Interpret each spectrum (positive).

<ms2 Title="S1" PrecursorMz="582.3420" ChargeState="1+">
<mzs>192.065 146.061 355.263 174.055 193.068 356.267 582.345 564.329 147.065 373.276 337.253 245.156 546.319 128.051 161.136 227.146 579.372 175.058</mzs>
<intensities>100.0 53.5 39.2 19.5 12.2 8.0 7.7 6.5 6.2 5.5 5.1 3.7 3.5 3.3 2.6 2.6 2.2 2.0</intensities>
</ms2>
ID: Ion C34H48NO7+, likely [M+H]+ of C34H47NO7; structure open. Likely class: Steroids and steroid derivatives. Eluted at 6.6 min.
Possible structures for C34H47NO7 [M+H]+ (probability): CC(CCC(=O)O)C1CCC2C3C(O)CC4CC(OC(=O)CC5C(=O)Nc6ccccc65)CCC4(C)C3CC(O)C12C (in silico), p=17%; none of these, p=83%

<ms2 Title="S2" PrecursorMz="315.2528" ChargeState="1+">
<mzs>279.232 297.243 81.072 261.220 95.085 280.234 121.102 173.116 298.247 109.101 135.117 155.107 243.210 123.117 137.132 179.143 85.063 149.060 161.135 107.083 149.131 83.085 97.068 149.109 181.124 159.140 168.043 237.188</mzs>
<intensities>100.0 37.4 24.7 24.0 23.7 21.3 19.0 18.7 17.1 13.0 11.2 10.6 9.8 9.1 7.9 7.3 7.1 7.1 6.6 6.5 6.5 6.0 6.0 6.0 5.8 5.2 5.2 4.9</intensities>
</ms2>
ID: Composition C18H35O4+; not identified further. Eluted at 5.8 min.

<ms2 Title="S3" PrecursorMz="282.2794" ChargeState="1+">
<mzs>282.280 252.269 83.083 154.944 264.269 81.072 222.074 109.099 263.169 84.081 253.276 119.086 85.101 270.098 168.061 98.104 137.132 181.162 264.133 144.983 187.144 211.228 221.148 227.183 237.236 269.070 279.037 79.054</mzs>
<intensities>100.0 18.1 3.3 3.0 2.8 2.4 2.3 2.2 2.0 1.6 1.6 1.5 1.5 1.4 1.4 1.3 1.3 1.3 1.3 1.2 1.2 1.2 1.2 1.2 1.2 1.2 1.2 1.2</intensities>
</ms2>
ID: Composition C18H36NO+; not identified further. Eluted at 6.7 min.

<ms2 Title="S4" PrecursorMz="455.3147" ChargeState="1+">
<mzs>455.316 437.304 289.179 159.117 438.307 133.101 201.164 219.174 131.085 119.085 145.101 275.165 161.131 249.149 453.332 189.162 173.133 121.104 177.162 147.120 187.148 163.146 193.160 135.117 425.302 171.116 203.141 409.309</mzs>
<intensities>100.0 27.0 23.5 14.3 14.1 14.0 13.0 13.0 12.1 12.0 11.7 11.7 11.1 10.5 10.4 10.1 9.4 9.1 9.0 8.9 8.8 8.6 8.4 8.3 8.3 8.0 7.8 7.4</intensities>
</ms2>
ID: Composition C29H43O4+; not identified further. Eluted at 6.5 min.

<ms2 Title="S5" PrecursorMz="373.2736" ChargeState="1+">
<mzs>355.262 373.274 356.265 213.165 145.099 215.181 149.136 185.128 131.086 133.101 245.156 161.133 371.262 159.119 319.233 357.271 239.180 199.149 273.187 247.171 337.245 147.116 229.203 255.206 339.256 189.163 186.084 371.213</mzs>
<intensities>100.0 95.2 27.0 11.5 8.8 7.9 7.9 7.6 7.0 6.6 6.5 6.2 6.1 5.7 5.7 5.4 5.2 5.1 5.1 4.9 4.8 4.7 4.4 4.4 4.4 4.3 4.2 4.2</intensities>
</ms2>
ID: Composition C24H37O3+; not identified further. Likely class: Steroids and steroid derivatives. Eluted at 5.3 min.

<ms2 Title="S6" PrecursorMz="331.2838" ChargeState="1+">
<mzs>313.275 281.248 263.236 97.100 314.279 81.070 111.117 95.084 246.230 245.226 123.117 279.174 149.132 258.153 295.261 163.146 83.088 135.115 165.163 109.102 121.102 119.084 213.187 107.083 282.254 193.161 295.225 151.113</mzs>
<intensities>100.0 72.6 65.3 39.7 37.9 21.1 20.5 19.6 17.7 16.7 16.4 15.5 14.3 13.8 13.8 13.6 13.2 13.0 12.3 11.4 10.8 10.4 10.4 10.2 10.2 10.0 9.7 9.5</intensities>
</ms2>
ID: Composition C19H39O4+; not identified further. Eluted at 6.8 min.

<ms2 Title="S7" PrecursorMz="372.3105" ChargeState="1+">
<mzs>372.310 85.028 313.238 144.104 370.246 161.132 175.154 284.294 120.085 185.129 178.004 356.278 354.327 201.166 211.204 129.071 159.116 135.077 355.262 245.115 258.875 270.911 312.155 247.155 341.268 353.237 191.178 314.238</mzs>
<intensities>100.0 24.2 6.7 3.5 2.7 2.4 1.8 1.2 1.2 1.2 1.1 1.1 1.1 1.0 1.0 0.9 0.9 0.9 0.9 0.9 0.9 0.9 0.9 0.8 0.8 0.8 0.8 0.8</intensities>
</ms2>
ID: Composition C21H42NO4+; not identified further. Likely class: Fatty Acyls. Eluted at 6.8 min.

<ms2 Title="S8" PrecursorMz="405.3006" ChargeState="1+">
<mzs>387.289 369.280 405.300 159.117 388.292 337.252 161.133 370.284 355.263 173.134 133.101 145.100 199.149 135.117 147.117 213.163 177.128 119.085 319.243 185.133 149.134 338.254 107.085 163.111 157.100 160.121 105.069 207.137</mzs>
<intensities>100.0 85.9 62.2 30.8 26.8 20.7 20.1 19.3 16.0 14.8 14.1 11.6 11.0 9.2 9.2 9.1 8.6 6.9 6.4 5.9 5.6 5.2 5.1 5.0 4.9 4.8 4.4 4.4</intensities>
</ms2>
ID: Ion C25H41O4+, likely [M+H]+ of C25H40O4; structure open. Likely class: Steroids and steroid derivatives. Eluted at 6.1 min.

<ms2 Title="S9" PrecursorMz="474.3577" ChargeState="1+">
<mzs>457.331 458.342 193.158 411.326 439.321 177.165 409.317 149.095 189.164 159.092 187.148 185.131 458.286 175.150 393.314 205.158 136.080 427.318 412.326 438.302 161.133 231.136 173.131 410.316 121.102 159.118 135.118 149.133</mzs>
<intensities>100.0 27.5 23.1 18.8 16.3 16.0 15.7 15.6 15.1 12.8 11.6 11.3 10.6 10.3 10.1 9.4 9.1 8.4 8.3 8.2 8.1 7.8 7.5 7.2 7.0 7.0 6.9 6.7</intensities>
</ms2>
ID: Composition C29H48NO4+; not identified further. Eluted at 6.9 min.

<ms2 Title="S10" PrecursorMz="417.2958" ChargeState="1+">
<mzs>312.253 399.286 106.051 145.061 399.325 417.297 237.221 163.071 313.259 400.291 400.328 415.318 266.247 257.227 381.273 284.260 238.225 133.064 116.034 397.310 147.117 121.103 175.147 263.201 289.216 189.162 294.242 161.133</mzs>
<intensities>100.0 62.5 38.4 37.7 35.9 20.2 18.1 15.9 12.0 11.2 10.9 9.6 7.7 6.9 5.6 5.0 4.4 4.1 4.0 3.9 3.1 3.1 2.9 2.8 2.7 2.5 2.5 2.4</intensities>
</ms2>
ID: Ion C21H41N2O6+, likely [M+H]+ of C21H40N2O6; structure open. Likely class: Carboxylic acids and derivatives. Eluted at 6.9 min.
Possible structures for C21H40N2O6 [M+H]+ (probability): CCCCCCCCCCCCCC(O)CC(=O)NCC(=O)NC(CO)C(=O)O (in silico), p=20%; CC(C)CCCCCCCCCCC(O)CC(=O)NCC(=O)NC(CO)C(=O)O (in silico), p=4%; none of these, p=76%

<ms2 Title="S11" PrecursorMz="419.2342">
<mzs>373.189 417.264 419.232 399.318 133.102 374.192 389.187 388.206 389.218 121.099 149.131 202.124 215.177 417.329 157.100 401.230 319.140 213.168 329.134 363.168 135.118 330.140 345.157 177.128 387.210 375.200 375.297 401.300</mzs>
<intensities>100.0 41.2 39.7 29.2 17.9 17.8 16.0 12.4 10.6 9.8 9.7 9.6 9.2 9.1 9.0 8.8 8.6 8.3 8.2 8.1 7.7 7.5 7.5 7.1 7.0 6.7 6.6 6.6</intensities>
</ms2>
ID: Unassigned. Eluted at 6.6 min.

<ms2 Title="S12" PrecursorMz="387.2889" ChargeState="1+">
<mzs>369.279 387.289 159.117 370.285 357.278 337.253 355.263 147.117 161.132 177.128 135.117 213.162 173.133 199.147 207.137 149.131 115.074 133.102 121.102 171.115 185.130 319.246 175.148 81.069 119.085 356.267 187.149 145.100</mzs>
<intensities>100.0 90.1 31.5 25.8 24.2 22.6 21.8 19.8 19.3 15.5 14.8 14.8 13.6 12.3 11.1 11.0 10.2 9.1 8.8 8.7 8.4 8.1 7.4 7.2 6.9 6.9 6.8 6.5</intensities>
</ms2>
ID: Composition C25H39O3+; not identified further. Likely class: Steroids and steroid derivatives. Possibly an in-source product of S8. Eluted at 6.1 min.

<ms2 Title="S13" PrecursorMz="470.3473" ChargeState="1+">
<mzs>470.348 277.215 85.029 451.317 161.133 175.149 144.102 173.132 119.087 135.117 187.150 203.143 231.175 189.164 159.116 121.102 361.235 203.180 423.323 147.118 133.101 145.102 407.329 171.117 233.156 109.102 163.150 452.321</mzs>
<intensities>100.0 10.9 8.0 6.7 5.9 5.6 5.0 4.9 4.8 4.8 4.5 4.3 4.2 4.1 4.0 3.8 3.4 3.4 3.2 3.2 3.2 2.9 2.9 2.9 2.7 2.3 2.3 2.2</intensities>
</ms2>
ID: CAR 19:2;O2, C26H47NO6, [M+H]+; acylcarnitine by its class-specific fragments. Eluted at 6.6 min.

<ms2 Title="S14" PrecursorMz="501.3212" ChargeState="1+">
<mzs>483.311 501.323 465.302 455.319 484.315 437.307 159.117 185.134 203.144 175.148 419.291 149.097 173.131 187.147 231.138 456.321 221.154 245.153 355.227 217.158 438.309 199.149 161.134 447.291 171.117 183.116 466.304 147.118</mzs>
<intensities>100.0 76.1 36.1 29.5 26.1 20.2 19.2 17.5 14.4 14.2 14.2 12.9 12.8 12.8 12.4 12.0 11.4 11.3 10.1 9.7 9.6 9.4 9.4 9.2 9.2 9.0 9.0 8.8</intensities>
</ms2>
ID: Composition C30H45O6+; not identified further. Eluted at 5.9 min.

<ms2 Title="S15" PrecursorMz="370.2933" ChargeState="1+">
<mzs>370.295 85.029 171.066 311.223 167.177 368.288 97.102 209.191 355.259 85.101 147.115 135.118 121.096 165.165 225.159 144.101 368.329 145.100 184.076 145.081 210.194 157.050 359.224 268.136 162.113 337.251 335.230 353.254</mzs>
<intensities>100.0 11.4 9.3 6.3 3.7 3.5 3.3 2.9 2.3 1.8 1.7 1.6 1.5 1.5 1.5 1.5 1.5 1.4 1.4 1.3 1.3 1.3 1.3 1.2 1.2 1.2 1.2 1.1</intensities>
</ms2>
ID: [M+H]+ of CAR 14:1, C21H39NO4 (rule-based lipid annotation). Double-bond position and branching are not determined. Eluted at 6.1 min.

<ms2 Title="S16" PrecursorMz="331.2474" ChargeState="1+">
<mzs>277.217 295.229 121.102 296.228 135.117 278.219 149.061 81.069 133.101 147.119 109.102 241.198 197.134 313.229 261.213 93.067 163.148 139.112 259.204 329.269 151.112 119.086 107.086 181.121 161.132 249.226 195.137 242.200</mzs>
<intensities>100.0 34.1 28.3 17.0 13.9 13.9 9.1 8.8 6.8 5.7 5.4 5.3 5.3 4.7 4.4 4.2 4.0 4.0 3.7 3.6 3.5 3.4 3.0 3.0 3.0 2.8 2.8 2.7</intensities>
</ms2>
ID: Ion C18H35O5+, likely [M+H]+ of C18H34O5; structure open. Likely class: Fatty Acyls. Eluted at 5.4 min.

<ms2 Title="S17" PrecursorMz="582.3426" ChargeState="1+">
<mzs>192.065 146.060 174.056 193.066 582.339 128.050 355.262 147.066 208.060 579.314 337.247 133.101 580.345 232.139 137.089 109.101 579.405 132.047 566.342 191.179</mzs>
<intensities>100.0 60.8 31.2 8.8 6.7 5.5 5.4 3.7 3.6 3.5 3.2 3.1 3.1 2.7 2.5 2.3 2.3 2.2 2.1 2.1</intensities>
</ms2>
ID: Ion C34H48NO7+, likely [M+H]+ of C34H47NO7; structure open. Likely class: Steroids and steroid derivatives. Eluted at 6.3 min.
Possible structures for C34H47NO7 [M+H]+ (probability): CC(CCC(=O)O)C1CCC2C3C(O)CC4CC(OC(=O)CC5C(=O)Nc6ccccc65)CCC4(C)C3CC(O)C12C (in silico), p=17%; none of these, p=83%

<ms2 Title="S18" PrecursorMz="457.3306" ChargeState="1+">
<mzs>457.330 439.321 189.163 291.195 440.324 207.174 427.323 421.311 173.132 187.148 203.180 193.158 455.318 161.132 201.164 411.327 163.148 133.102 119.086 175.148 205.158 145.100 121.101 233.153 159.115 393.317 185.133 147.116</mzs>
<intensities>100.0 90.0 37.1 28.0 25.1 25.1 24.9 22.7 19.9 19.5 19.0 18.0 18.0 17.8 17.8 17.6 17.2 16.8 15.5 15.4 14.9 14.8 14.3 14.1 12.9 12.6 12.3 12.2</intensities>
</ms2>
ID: Composition C29H45O4+; not identified further. Eluted at 5.4 min.

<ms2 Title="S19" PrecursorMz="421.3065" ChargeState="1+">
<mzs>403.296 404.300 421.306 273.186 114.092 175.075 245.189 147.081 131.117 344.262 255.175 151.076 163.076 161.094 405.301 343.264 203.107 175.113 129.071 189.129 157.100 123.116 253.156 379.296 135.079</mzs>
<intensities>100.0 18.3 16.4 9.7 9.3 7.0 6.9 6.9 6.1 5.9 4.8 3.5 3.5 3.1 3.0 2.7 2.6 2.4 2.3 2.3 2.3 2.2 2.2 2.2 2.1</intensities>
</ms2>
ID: Composition C24H41N2O4+; not identified further. Eluted at 5.9 min.

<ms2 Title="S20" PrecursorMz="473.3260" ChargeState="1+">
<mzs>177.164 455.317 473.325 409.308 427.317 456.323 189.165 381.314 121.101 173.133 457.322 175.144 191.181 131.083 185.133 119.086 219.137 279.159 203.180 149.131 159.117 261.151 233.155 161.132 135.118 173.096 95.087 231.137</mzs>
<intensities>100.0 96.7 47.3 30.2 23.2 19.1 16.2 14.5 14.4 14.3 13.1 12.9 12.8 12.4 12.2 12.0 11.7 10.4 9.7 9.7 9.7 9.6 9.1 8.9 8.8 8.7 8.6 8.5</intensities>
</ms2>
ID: Ion C29H45O5+, likely [M+H]+ of C29H44O5; structure open. Eluted at 6.4 min.

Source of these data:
Species: Mus musculus
Acquired on: Bruker impact HD (Q-TOF)
Preparation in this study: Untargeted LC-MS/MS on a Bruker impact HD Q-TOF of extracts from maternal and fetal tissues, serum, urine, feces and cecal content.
Sample: time: embryonic day 17.5; material: cecum
Title: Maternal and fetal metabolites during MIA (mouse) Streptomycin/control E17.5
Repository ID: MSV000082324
